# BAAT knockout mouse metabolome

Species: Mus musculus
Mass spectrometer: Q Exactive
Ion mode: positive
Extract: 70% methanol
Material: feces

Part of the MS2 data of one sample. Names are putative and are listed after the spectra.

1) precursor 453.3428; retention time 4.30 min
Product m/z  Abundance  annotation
453.3420  100  C24H45N4O4+ precursor
100.1118  60  C6H14N+
209.1643  27  C12H21N2O+
210.1484  23  C12H20NO2+
435.3321  23  C24H43N4O3+
182.1539  15  C11H20NO+
114.0912  15  C6H12NO+
55.0544  14  C4H7+
83.0853  13  C6H11+
226.1902  8  C12H24N3O+
2) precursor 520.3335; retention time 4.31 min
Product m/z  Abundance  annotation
89.0595  100  C4H9O2+
133.0856  53  C6H13O3+
503.3076  26
177.1119  21  C8H17O4+
70.0650  18
86.0962  14
110.0711  12
72.0807  8
84.0805  8
87.0438  8  C4H7O2+
3) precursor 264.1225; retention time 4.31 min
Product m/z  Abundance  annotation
116.0704  100  C5H10NO2+
132.0654  93  C5H10NO3+
70.0650  78  C4H8N+
86.0598  53  C4H8NO+
107.0488  52  C7H7O+
264.1213  45  C14H18NO4+ precursor
105.0696  43  C8H9+
147.0435  24  C9H7O2+
218.1176  12  C13H16NO2+
68.0495  9  C4H6N+
4) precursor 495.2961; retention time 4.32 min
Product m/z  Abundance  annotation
495.2954  100  C28H39N4O4+ precursor
112.1118  23  C7H14N+
84.0806  23  C5H10N+
225.0905  23  C15H13O2+
100.0755  17  C5H10NO+
155.1176  16  C8H15N2O+
253.0854  8  C16H13O3+
466.2682  8  C27H36N3O4+
478.2681  7  C28H36N3O4+
421.2107  6  C25H29N2O4+
5) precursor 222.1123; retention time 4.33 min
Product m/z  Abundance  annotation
222.1119  100  C12H16NO3+ precursor
58.0652  49  C3H8N+
119.0490  48  C8H7O+
162.0545  45  C9H8NO2+
135.0439  37  C8H7O2+
178.1224  29  C11H16NO+
163.0391  20  C9H7O3+
118.0409  15  C8H6O+•
91.0636  12
107.0488  7  C7H7O+
6) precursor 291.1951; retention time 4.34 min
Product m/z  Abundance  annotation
291.1953  100  C18H27O3+ precursor
109.0647  52  C7H9O+
135.0802  51  C9H11O+
79.0539  38  C6H7+
273.1848  38  C18H25O2+
93.0699  33  C7H9+
81.0697  33  C6H9+
67.0542  32  C5H7+
107.0857  31  C8H11+
105.0698  28  C8H9+
7) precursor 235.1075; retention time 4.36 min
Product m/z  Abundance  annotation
235.1072  100  C12H15N2O3+ precursor
191.0811  60  C10H11N2O2+
217.0966  56  C12H13N2O2+
147.0914  29  C9H11N2+
189.1016  12  C11H13N2O+
173.0706  12  C10H9N2O+
161.1068  10  C10H13N2+
145.0757  10  C9H9N2+
118.0649  8  C8H8N+
107.0850  5  C8H11+
8) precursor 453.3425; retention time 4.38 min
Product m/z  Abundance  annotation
453.3425  100  C24H45N4O4+ precursor
100.1118  44  C6H14N+
114.0914  33  C6H12NO+
209.1646  29  C12H21N2O+
100.0753  26  C5H10NO+
435.3323  21  C24H43N4O3+
146.0809  20  C6H12NO3+
70.0650  18  C4H8N+
84.0806  16  C5H10N+
210.1481  16  C12H20NO2+
9) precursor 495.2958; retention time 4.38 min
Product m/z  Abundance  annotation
495.2952  100  C28H39N4O4+ precursor
84.0806  26  C5H10N+
112.1120  25  C7H14N+
225.0906  20  C15H13O2+
100.0754  18  C5H10NO+
155.1175  13  C8H15N2O+
466.2690  7  C27H36N3O4+
253.0859  7  C16H13O3+
70.0649  7  C4H8N+
180.1016  6  C10H14NO2+
10) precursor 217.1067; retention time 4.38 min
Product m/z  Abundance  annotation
155.0699  100  C8H11O3+
173.0805  91  C8H13O4+
217.1066  85  C10H17O5+ precursor
111.0439  85  C6H7O2+
83.0490  59  C5H7O+
55.0544  38  C4H7+
129.0541  29  C6H9O3+
101.0593  24  C5H9O2+
89.0594  21  C4H9O2+
199.0955  11  C10H15O4+
11) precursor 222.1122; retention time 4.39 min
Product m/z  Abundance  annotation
222.1118  100  C12H16NO3+ precursor
162.0545  43  C9H8NO2+
58.0652  43  C3H8N+
119.0490  38  C8H7O+
135.0437  33  C8H7O2+
178.1224  25  C11H16NO+
163.0391  18  C9H7O3+
91.0647  17
118.0407  16  C8H6O+•
107.0490  13  C7H7O+
12) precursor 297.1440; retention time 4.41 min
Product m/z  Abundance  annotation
297.1445  100  C14H21N2O5+ precursor
84.0806  59  C5H10N+
126.0547  32  C6H8NO2+
130.0858  21  C6H12NO2+
67.0541  12  C5H7+
255.1344  9  C12H19N2O4+
93.0697  9  C7H9+
81.0697  9  C6H9+
86.0962  9  C5H12N+
85.0644  7  C5H9O+
13) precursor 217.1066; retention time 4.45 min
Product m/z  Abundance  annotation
155.0699  100  C8H11O3+
173.0806  92  C8H13O4+
217.1069  84  C10H17O5+ precursor
111.0439  75  C6H7O2+
83.0490  49  C5H7O+
55.0544  36  C4H7+
129.0544  24  C6H9O3+
101.0596  22  C5H9O2+
127.0752  15  C7H11O2+
89.0598  14  C4H9O2+
14) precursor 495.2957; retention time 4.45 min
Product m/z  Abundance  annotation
495.2963  100  C28H39N4O4+ precursor
84.0807  32  C5H10N+
112.1121  28  C7H14N+
225.0908  24  C15H13O2+
100.0755  21  C5H10NO+
155.1175  21  C8H15N2O+
466.2693  12  C27H36N3O4+
253.0847  9  C16H13O3+
72.0806  8  C4H10N+
56.0497  8  C3H6N+
15) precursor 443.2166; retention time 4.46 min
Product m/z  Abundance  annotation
72.0806  100  C4H10N+
443.2161  96  C24H31N2O6+ precursor
425.2058  40  C24H29N2O5+
313.1058  32  C18H17O5+
86.0962  28  C5H12N+
163.0747  20  C10H11O2+
107.0490  18  C7H7O+
165.0544  16  C9H9O3+
355.1169  14  C20H19O6+
354.1320  14  C20H20NO5+
16) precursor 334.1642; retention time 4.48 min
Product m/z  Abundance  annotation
281.1165  100  C18H17O3+
133.0645  56  C9H9O+
107.0489  48  C7H7O+
145.0645  20  C10H9O+
187.0752  16  C12H11O2+
161.0592  14  C10H9O2+
263.1058  13  C18H15O2+
205.0849  10  C12H13O3+
239.1065  6  C16H15O2+
105.0698  6  C8H9+
17) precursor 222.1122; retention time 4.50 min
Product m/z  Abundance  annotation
222.1119  100  C12H16NO3+ precursor
58.0653  58  C3H8N+
119.0491  53  C8H7O+
135.0438  50  C8H7O2+
178.1220  43  C11H16NO+
118.0411  28  C8H6O+•
162.0542  25  C9H8NO2+
163.0387  19  C9H7O3+
91.0631  12
107.0489  12  C7H7O+
18) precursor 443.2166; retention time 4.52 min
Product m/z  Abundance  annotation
72.0807  100  C4H10N+
443.2143  81  C24H31N2O6+ precursor
206.1176  35  C12H16NO2+
313.1065  31  C18H17O5+
86.0962  30  C5H12N+
107.0490  29  C7H7O+
425.2076  26  C24H29N2O5+
95.0491  23  C6H7O+
130.1227  18  C7H16NO+
70.0651  15  C4H8N+
19) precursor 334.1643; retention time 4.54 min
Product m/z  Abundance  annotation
281.1166  100  C18H17O3+
133.0646  92  C9H9O+
107.0489  48  C7H7O+
145.0646  26  C10H9O+
239.1065  19  C16H15O2+
179.0697  18  C10H11O3+
187.0751  16  C12H11O2+
161.0596  16  C10H9O2+
105.0696  11  C8H9+
263.1064  10  C18H15O2+
20) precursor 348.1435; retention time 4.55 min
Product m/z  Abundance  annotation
295.0959  100  C18H15O4+
267.1010  33  C17H15O3+
249.0904  20  C17H13O2+
313.1067  17  C18H17O5+
225.0907  15  C15H13O2+
221.0956  12  C16H13O+
107.0490  8  C7H7O+
207.0809  6  C15H11O+
277.0858  4  C18H13O3+
285.1102  4

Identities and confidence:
1 (453.3428): Composition C24H45N4O4+; not identified further. Class: Lactams.
2 (520.3335): C22H46O12, seen as [M+NH4]+; assigned to undecaethylene glycol, OCCOCCOCCOCCOCCOCCOCCOCCOCCOCCOCCO. Class: Organooxygen compounds.
Chance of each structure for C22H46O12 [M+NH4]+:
- undecaethylene glycol, OCCOCCOCCOCCOCCOCCOCCOCCOCCOCCOCCO, p=0.91
- none of these, p=0.09
3 (264.1225): Composition C14H18NO4+; not identified further. Class: Carboxylic acids and derivatives.
4 (495.2961): Likely formula C28H38N4O4 ([M+H]+, ion C28H39N4O4+). Class: Macrolactams.
Chance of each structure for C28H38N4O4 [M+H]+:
- O=C1CC2NCCCNCCCCN(CCCN1)C(=O)CCc1ccc(O)c(c1)Oc1ccc2cc1 (in silico), p=0.17
- O=C1CC2NCCCNCCCCN(CCCN1)C(=O)C(Cc1ccc(O)cc1)c1cc2ccc1O (in silico), p=0.03
- none of these, p=0.80
5 (222.1123): Composition C12H16NO3+; not identified further.
6 (291.1951): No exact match. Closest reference: FA 18:3;O2 ([M+H-H2O]+ 293.2111), shifted by -2.0157 (-H2). That gives C18H27O3+. Treat the relationship as a lead only.
7 (235.1075): Composition C12H15N2O3+; not identified further.
8 (453.3425): Best ion formula, uncertain: C24H45N4O4+.
9 (495.2958): Likely formula C28H38N4O4 ([M+H]+, ion C28H39N4O4+). Class: Macrolactams.
Chance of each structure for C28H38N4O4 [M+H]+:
- O=C1CC2NCCCNCCCCN(CCCN1)C(=O)CCc1ccc(O)c(c1)Oc1ccc2cc1 (in silico), p=0.17
- O=C1CC2NCCCNCCCCN(CCCN1)C(=O)C(Cc1ccc(O)cc1)c1cc2ccc1O (in silico), p=0.03
- none of these, p=0.80
10 (217.1067): Composition C10H17O5+; not identified further.
11 (222.1122): Composition C12H16NO3+; not identified further.
12 (297.1440): Likely formula C14H20N2O5 ([M+H]+, ion C14H21N2O5+). Class: Carboxylic acids and derivatives.
Chance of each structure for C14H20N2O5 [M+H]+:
- CC(=O)NC(CCCCn1cc(O)c(=O)cc1C)C(=O)O (in silico), p=0.10
- CC(=O)NC(CCCCn1ccc(=O)c(O)c1C)C(=O)O (in silico), p=0.07
- none of these, p=0.83
13 (217.1066): Composition C10H17O5+; not identified further.
14 (495.2957): Likely formula C28H38N4O4 ([M+H]+, ion C28H39N4O4+). Class: Macrolactams.
Chance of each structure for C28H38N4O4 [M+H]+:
- O=C1CC2NCCCNCCCCN(CCCN1)C(=O)CCc1ccc(O)c(c1)Oc1ccc2cc1 (in silico), p=0.17
- O=C1CC2NCCCNCCCCN(CCCN1)C(=O)C(Cc1ccc(O)cc1)c1cc2ccc1O (in silico), p=0.03
- none of these, p=0.80
15 (443.2166): Composition C24H31N2O6+; not identified further.
16 (334.1642): Likely formula C18H20O5 ([M+NH4]+, ion C18H24NO5+).
17 (222.1122): Composition C12H16NO3+; not identified further.
18 (443.2166): Composition C24H31N2O6+; not identified further.
19 (334.1643): Likely formula C18H20O5 ([M+NH4]+, ion C18H24NO5+).
20 (348.1435): Likely formula C18H18O6 ([M+NH4]+, ion C18H22NO6+).
Chance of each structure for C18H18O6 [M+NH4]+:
- O=C(O)CCc1ccc(O)c(-c2cc(CCC(=O)O)ccc2O)c1, p=0.09
- 2,2-bis(3-hydroxyphenyl)hexanedioic acid, O=C(O)CCCC(C(=O)O)(c1cccc(O)c1)c1cccc(O)c1, p=0.04
- O=C(O)CCc1cccc(O)c1-c1c(O)cccc1CCC(=O)O (in silico), p=0.03
- none of these, p=0.84
